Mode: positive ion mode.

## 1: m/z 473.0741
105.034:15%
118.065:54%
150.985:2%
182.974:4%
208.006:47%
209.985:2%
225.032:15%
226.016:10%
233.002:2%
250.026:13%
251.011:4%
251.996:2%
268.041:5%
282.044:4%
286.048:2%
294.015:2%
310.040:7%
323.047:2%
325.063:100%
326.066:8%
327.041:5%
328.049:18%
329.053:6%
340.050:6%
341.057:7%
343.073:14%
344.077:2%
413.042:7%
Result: Unknown. tR 1.3 min.

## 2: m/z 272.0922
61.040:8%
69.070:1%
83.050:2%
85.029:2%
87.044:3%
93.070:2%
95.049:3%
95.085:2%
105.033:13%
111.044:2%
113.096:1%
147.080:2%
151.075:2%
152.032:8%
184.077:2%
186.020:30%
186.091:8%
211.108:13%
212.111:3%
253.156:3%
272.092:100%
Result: Ion C10H19NNaO4S+, likely [M+Na]+ of C10H19NO4S; structure open. Likely class: Carboxylic acids and derivatives. Confidence 0.91. tR 1.4 min.
Candidates for C10H19NO4S [M+Na]+, with the chance of each: N-acetylfelinine*, CC(=O)NC(CSC(C)(C)CCO)C(=O)O: 0.35; CCCCC(O)SCC(NC(C)=O)C(=O)O (in silico): 0.04; not listed: 0.61
Fragment ions: m/z 83.050 C5H7O+; m/z 85.029 C4H5O2+; m/z 87.044 C4H7O2+; m/z 93.070 C7H9+; m/z 95.049 C6H7O+; m/z 95.085 C7H11+; m/z 105.033 C7H5O+; m/z 111.044 C6H7O2+; m/z 113.096 C7H13O+; m/z 147.080 C10H11O+; m/z 151.075 C9H11O2+; m/z 152.032 C5H7NNaO3+; m/z 184.077 C7H15NNaOS+; m/z 186.020 C5H9NNaO3S+; m/z 186.091 C7H17NNaOS+; m/z 272.092 precursor

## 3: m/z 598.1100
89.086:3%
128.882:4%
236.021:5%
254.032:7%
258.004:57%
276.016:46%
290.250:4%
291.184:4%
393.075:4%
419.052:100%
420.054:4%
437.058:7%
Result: Unknown. tR 1.4 min.

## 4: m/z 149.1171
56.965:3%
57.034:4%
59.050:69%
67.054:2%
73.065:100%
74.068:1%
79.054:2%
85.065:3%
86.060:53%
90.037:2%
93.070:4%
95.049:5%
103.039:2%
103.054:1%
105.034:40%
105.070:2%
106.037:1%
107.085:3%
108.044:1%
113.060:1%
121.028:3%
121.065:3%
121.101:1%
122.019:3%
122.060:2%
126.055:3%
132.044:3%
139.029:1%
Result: Ion C7H17O3+, likely [M+H]+ of C7H16O3; structure open. Likely class: Organooxygen compounds. Confidence 0.98. tR 1.4 min.
Fragment ions: m/z 57.034 C3H5O+; m/z 59.050 C3H7O+; m/z 73.065 C4H9O+

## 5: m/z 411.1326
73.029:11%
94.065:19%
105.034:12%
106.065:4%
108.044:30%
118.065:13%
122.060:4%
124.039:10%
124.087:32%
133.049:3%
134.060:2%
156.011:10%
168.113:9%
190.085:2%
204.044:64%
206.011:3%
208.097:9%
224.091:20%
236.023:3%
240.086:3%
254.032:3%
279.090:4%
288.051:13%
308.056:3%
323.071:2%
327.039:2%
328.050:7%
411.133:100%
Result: Ion C17H23N4O6S+, likely [M+H]+ of C17H22N4O6S; structure open. Likely class: Benzene and substituted derivatives. Confidence 0.95. tR 1.4 min.
Candidates for C17H22N4O6S [M+H]+, with the chance of each: Cc1cc(C)nc(NS(=O)(=O)c2ccc(NC3OCC(O)C(O)C3O)cc2)n1 (in silico): 0.22; not listed: 0.78
Fragment ions: m/z 73.029 C3H5O2+; m/z 94.065 C6H8N+; m/z 105.034 C7H5O+; m/z 106.065 C7H8N+; m/z 108.044 C6H6NO+; m/z 118.065 C8H8N+; m/z 122.060 C7H8NO+; m/z 124.039 C6H6NO2+; m/z 124.087 C6H10N3+; m/z 133.049 C5H9O4+; m/z 156.011 C6H6NO2S+; m/z 168.113 C8H14N3O+; m/z 208.097 C11H14NO3+; m/z 224.091 C11H14NO4+; m/z 236.023 C7H10NO6S+; m/z 240.086 C11H14NO5+; m/z 279.090 C11H19O6S+; m/z 288.051 C14H10NO6+; m/z 328.050 C16H12N2O4S+•; m/z 411.133 precursor

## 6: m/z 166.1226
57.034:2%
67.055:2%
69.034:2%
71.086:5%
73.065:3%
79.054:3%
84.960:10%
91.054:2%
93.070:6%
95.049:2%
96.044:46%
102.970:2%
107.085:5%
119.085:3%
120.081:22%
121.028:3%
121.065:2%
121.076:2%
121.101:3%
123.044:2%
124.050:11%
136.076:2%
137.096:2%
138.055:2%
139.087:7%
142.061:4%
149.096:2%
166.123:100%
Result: Ion formula C10H16NO+; adduct and structure open. Confidence 0.93. tR 1.4 min.
Fragment ions: m/z 71.086 C5H11+; m/z 73.065 C4H9O+; m/z 79.054 C6H7+; m/z 91.054 C7H7+; m/z 93.070 C7H9+; m/z 96.044 C5H6NO+; m/z 107.085 C8H11+; m/z 119.085 C9H11+; m/z 120.081 C8H10N+; m/z 121.065 C8H9O+; m/z 121.101 C9H13+; m/z 136.076 C8H10NO+; m/z 137.096 C9H13O+; m/z 166.123 precursor

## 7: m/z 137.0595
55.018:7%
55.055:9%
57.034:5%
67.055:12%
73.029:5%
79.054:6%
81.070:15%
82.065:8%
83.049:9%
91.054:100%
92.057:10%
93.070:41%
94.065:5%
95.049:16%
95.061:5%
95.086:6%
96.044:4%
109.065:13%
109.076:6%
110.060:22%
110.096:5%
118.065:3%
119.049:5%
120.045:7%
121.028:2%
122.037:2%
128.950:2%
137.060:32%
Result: Ion formula C8H9O2+; adduct and structure open. Confidence 1.00. tR 1.5 min.
Fragment ions: m/z 55.018 C3H3O+; m/z 55.055 C4H7+; m/z 57.034 C3H5O+; m/z 67.055 C5H7+; m/z 73.029 C3H5O2+; m/z 79.054 C6H7+; m/z 81.070 C6H9+; m/z 83.049 C5H7O+; m/z 91.054 C7H7+; m/z 93.070 C7H9+; m/z 95.049 C6H7O+; m/z 109.065 C7H9O+; m/z 119.049 C8H7O+; m/z 137.060 precursor

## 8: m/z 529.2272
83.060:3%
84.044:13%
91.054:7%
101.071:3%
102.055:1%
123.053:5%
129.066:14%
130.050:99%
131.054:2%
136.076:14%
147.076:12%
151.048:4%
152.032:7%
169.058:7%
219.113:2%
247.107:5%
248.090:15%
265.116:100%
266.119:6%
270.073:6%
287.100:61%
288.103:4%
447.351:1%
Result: Ion formula C26H33N4O8+; adduct and structure open. Likely class: Carboxylic acids and derivatives. Confidence 1.00. tR 1.5 min.
Fragment ions: m/z 84.044 C4H6NO+; m/z 91.054 C7H7+; m/z 129.066 C5H9N2O2+; m/z 130.050 C5H8NO3+; m/z 136.076 C8H10NO+; m/z 147.076 C5H11N2O3+; m/z 247.107 C13H15N2O3+; m/z 248.090 C11H12N4O3+•

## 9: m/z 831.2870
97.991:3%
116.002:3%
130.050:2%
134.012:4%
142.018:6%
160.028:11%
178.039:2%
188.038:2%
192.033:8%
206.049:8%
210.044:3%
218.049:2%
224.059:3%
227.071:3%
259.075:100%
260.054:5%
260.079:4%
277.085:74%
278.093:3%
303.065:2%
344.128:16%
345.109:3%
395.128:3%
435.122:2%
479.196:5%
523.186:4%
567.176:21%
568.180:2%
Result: Not annotated. tR 1.5 min.

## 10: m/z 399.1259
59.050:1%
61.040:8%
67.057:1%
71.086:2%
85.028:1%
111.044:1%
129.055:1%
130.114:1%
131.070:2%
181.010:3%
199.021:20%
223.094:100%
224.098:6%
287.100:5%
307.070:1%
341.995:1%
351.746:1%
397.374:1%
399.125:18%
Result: Ion C16H24NaO10+, likely [M+Na]+ of C16H24O10; structure open. Confidence 0.94. tR 1.7 min.
Fragment ions: m/z 199.021 C6H8NaO6+; m/z 223.094 C10H16NaO4+; m/z 399.125 precursor

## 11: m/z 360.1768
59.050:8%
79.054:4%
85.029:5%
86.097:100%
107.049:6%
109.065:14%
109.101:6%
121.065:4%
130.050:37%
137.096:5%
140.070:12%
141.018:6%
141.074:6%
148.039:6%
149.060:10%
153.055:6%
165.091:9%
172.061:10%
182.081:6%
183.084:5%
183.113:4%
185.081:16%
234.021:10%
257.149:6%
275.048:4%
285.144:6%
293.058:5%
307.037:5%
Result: Ion C15H26N3O7+, likely [M+H]+ of C15H25N3O7; structure open. Confidence 0.91. tR 1.7 min.
Candidates for C15H25N3O7 [M+H]+, with the chance of each: CC(=O)NC(CCC(=O)NC(CC(C)C)C(=O)NCC(=O)O)C(=O)O (in silico): 0.12; not listed: 0.88
Fragment ions: m/z 59.050 C3H7O+; m/z 79.054 C6H7+; m/z 85.029 C4H5O2+; m/z 86.097 C5H12N+; m/z 107.049 C7H7O+; m/z 109.065 C7H9O+; m/z 109.101 C8H13+; m/z 121.065 C8H9O+; m/z 130.050 C5H8NO3+; m/z 137.096 C9H13O+; m/z 140.070 C7H10NO2+; m/z 141.018 C6H5O4+; m/z 148.039 C8H6NO2+; m/z 149.060 C9H9O2+; m/z 153.055 C8H9O3+; m/z 165.091 C10H13O2+; m/z 172.061 C7H10NO4+; m/z 182.081 C9H12NO3+; m/z 185.081 C9H13O4+; m/z 257.149 C12H21N2O4+; m/z 285.144 C13H21N2O5+

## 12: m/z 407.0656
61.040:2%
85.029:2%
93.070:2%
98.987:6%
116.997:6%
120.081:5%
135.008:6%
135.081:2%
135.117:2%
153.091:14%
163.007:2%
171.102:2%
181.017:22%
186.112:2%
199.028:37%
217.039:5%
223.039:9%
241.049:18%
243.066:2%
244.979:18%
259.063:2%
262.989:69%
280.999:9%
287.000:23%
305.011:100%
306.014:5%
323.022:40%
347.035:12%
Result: Unknown. tR 1.8 min.

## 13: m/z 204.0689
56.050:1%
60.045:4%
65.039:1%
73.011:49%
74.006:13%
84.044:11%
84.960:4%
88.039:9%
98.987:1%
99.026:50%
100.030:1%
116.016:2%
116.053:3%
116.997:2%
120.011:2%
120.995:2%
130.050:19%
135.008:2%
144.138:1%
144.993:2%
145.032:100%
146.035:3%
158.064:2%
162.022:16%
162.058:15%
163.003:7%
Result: Ion formula C8H14NO3S+; adduct and structure open. Likely class: Carboxylic acids and derivatives. Confidence 1.00. tR 1.8 min.
Fragment ions: m/z 73.011 C3H5S+; m/z 74.006 C2H4NS+; m/z 84.044 C4H6NO+; m/z 88.039 C3H6NO2+; m/z 99.026 C5H7S+; m/z 130.050 C5H8NO3+; m/z 145.032 C6H9O2S+; m/z 162.022 C5H8NO3S+; m/z 162.058 C6H12NO2S+

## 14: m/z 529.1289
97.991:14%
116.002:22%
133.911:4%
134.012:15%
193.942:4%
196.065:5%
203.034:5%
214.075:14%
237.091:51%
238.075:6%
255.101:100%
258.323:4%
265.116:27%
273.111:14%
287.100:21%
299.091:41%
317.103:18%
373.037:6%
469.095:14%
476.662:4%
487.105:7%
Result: No confident match or formula. tR 1.8 min.

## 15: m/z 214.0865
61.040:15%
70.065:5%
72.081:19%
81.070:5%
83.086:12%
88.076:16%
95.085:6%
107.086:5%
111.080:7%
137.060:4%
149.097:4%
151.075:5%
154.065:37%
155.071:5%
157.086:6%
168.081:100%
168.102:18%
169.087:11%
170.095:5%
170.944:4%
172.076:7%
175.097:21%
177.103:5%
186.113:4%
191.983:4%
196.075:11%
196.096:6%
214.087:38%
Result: Ion formula C13H12NO2+; adduct and structure open. Confidence 0.98. tR 1.8 min.
Fragment ions: m/z 154.065 C11H8N+; m/z 168.081 C12H10N+; m/z 170.095 C12H12N+; m/z 172.076 C11H10NO+; m/z 196.075 C13H10NO+; m/z 214.087 precursor

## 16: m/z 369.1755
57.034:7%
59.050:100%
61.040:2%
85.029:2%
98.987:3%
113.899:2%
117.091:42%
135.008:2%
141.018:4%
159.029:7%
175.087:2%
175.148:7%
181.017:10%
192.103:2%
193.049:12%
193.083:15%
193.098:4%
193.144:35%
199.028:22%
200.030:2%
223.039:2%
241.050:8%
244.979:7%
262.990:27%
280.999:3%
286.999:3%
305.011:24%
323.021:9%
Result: Ion formula C15H29O10+; adduct and structure open. This ion alone may not settle the call. Confidence 0.94. tR 1.9 min.
Fragment ions: m/z 57.034 C3H5O+; m/z 59.050 C3H7O+; m/z 117.091 C6H13O2+; m/z 141.018 C6H5O4+; m/z 159.029 C6H7O5+; m/z 175.148 C13H19+; m/z 193.049 C10H9O4+; m/z 193.144 C9H21O4+

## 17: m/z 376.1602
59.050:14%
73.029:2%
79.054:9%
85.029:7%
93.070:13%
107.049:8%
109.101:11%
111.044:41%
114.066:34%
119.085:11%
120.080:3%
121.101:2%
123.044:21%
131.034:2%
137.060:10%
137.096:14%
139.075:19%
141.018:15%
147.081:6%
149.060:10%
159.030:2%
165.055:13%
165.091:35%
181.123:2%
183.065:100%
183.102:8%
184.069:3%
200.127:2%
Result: Ion C16H26NO9+, likely [M+NH4]+ of C16H22O9; structure open. Confidence 0.77. tR 1.9 min.
Fragment ions: m/z 59.050 C3H7O+; m/z 79.054 C6H7+; m/z 85.029 C4H5O2+; m/z 93.070 C7H9+; m/z 107.049 C7H7O+; m/z 109.101 C8H13+; m/z 111.044 C6H7O2+; m/z 119.085 C9H11+; m/z 123.044 C7H7O2+; m/z 137.060 C8H9O2+; m/z 137.096 C9H13O+; m/z 139.075 C8H11O2+; m/z 141.018 C6H5O4+; m/z 147.081 C10H11O+; m/z 149.060 C9H9O2+; m/z 165.055 C9H9O3+; m/z 165.091 C10H13O2+; m/z 183.065 C9H11O4+; m/z 183.102 C10H15O3+

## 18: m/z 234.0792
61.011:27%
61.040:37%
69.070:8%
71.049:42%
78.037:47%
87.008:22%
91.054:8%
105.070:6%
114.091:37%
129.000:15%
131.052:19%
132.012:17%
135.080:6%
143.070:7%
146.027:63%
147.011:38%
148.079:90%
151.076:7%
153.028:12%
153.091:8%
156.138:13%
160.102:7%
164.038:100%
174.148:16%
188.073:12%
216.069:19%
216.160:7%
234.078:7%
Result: Ion C9H16NO4S+, likely [M+H]+ of C9H15NO4S; structure open. Likely class: Fatty Acyls. Confidence 0.95. tR 1.9 min.
Candidates for C9H15NO4S [M+H]+, with the chance of each: CC(C)C(=O)NCCSC(=O)CC(=O)O: 0.26; CCCC(=O)NCCSC(=O)CC(=O)O (in silico): 0.03; not listed: 0.71
Fragment ions: m/z 61.011 C2H5S+; m/z 69.070 C5H9+; m/z 71.049 C4H7O+; m/z 78.037 C2H8NS+; m/z 87.008 C3H3O3+; m/z 91.054 C7H7+; m/z 105.070 C8H9+; m/z 114.091 C6H12NO+; m/z 129.000 C5H5O2S+; m/z 131.052 C6H11OS+; m/z 132.012 C4H6NO2S+; m/z 135.080 C9H11O+; m/z 143.070 C7H11O3+; m/z 146.027 C5H8NO2S+; m/z 147.011 C5H7O3S+; m/z 148.079 C6H14NOS+; m/z 151.076 C9H11O2+; m/z 153.091 C9H13O2+; m/z 164.038 C5H10NO3S+; m/z 188.073 C8H14NO2S+; m/z 216.069 C9H14NO3S+; m/z 234.078 precursor

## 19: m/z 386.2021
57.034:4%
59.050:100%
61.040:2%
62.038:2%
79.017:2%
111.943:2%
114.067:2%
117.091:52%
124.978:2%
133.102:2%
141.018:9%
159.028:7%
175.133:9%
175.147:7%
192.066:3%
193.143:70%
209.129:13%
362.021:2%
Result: Ion C15H32NO10+, likely [M+NH4]+ of C15H28O10; structure open. Likely class: Organooxygen compounds. Confidence 0.98. tR 1.9 min.
Fragment ions: m/z 59.050 C3H7O+; m/z 117.091 C6H13O2+; m/z 141.018 C6H5O4+; m/z 175.133 C9H19O3+; m/z 175.147 C13H19+; m/z 193.143 C9H21O4+

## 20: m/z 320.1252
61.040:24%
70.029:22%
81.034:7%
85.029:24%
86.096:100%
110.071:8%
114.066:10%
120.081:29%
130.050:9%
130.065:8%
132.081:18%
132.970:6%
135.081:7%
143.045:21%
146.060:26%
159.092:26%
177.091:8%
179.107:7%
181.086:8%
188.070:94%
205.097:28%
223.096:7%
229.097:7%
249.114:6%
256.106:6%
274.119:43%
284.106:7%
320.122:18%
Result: Ion C15H18N3O5+, likely [M+H]+ of C15H17N3O5; structure open. Likely class: Carboxylic acids and derivatives. Confidence 0.96. tR 2.0 min.
Candidates for C15H17N3O5 [M+H]+, with the chance of each: aspartyltryptophan, NC(CC(=O)O)C(=O)NC(Cc1c[nH]c2ccccc12)C(=O)O: 0.44; not listed: 0.56
Fragment ions: m/z 70.029 C3H4NO+; m/z 81.034 C5H5O+; m/z 85.029 C4H5O2+; m/z 86.096 C5H12N+; m/z 110.071 C5H8N3+; m/z 114.066 C4H8N3O+; m/z 120.081 C8H10N+; m/z 130.050 C5H8NO3+; m/z 130.065 C9H8N+; m/z 132.081 C9H10N+; m/z 135.081 C9H11O+; m/z 143.045 C5H7N2O3+; m/z 146.060 C9H8NO+; m/z 159.092 C10H11N2+; m/z 177.091 C11H13O2+; m/z 179.107 C11H15O2+; m/z 181.086 C10H13O3+; m/z 188.070 C11H10NO2+; m/z 205.097 C11H13N2O2+; m/z 223.096 C12H15O4+; m/z 229.097 C13H13N2O2+; m/z 274.119 C14H16N3O3+; m/z 320.122 precursor

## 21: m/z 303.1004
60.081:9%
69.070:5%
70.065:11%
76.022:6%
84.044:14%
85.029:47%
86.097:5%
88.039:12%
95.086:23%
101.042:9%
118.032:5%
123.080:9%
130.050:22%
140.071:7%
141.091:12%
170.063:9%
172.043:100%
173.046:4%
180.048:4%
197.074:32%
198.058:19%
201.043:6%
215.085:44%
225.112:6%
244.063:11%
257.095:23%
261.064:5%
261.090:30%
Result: Ion C12H19N2O5S+, likely [M+H]+ of C12H18N2O5S; structure open. Likely class: Carboxylic acids and derivatives. Confidence 0.88. tR 2.0 min.
Fragment ions: m/z 60.081 C3H10N+; m/z 69.070 C5H9+; m/z 70.065 C4H8N+; m/z 76.022 C2H6NS+; m/z 84.044 C4H6NO+; m/z 85.029 C4H5O2+; m/z 86.097 C5H12N+; m/z 88.039 C3H6NO2+; m/z 95.086 C7H11+; m/z 101.042 C5H9S+; m/z 118.032 C4H8NOS+; m/z 123.080 C8H11O+; m/z 130.050 C5H8NO3+; m/z 140.071 C7H10NO2+; m/z 141.091 C8H13O2+; m/z 170.063 C8H12NOS+; m/z 172.043 C7H10NO2S+; m/z 180.048 C9H10NOS+; m/z 197.074 C9H13N2OS+; m/z 198.058 C9H12NO2S+; m/z 215.085 C9H15N2O2S+; m/z 225.112 C12H17O4+; m/z 244.063 C10H14NO4S+; m/z 257.095 C11H17N2O3S+; m/z 261.090 C10H17N2O4S+

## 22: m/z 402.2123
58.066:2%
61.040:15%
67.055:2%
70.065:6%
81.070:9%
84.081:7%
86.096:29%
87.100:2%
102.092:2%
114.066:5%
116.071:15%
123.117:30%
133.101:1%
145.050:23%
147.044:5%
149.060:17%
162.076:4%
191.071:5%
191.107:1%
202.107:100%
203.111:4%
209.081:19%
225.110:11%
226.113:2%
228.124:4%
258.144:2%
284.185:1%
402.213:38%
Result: Ion C19H32NO8+, likely [M+H]+ of C19H31NO8; structure open. Likely class: Carboxylic acids and derivatives. Confidence 0.92. tR 2.0 min.
Candidates for C19H31NO8 [M+H]+, with the chance of each: CC1(C)CC(OC(=O)CCC(=O)O)CC(C)(C)N1CCOC(=O)CCC(=O)O (in silico): 0.22; not listed: 0.78
Fragment ions: m/z 70.065 C4H8N+; m/z 81.070 C6H9+; m/z 84.081 C5H10N+; m/z 86.096 C5H12N+; m/z 116.071 C5H10NO2+; m/z 123.117 C9H15+; m/z 145.050 C6H9O4+; m/z 147.044 C9H7O2+; m/z 149.060 C9H9O2+; m/z 162.076 C6H12NO4+; m/z 191.071 C11H11O3+; m/z 202.107 C9H16NO4+; m/z 209.081 C11H13O4+; m/z 402.213 precursor

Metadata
Organism: Homo sapiens
MS platform: Q Exactive
Sample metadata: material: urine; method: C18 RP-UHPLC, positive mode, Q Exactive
Data set: IIN - Seed Urine Data
